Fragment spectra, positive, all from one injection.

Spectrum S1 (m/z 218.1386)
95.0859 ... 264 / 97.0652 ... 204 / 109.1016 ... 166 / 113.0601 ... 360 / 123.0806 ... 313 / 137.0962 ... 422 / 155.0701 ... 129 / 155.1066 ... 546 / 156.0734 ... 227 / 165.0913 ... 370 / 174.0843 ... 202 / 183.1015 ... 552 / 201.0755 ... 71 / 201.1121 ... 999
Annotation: Ion formula C10H20NO4+; adduct and structure open. Retention time: 75 s. CE 30.
Assigned peaks: 95.0859 C7H11+; 97.0652 C6H9O+; 109.1016 C8H13+; 113.0601 C6H9O2+; 123.0806 C8H11O+; 137.0962 C9H13O+; 155.0701 C8H11O3+; 155.1066 C9H15O2+; 165.0913 C10H13O2+; 183.1015 C10H15O3+; 201.1121 C10H17O4+

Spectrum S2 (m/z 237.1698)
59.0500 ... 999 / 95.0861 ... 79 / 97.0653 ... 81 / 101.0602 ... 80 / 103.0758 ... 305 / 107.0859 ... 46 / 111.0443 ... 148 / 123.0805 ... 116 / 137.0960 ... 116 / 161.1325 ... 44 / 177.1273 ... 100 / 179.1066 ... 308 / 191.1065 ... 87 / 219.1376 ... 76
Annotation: C11H25O5+; most likely C11H24O5 as [M+H]+. No structure assigned. Retention time: 72 s. CE 30.
Assigned peaks: 59.0500 C3H7O+; 95.0861 C7H11+; 97.0653 C6H9O+; 101.0602 C5H9O2+; 103.0758 C5H11O2+; 107.0859 C8H11+; 111.0443 C6H7O2+; 123.0805 C8H11O+; 137.0960 C9H13O+

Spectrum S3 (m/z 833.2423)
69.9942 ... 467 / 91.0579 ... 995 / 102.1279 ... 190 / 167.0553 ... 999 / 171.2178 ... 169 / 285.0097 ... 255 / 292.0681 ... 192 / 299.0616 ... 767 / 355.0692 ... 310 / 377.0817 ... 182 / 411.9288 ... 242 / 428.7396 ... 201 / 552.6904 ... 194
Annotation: Not annotated. Retention time: 75 s. CE 30.

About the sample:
Source: Homo sapiens
Instrument: Thermo Q Exactive Orbitrap
Sample: extract: methanol/MTBE/water lipid extraction (upper MTBE phase); strain: MiaPaCa-2; material: pancreatic cancer cells; chromatography: Reversed phase; Cadenza CD-C18 HPLC column (3.0 μm) 2.0 mm i.d. x 150 mm length (Imtakt, CD025)
Study: The effects of cystine limitation stress adaptation (CLSA) to lipidomics changes in pancreatic cancer cells
Repository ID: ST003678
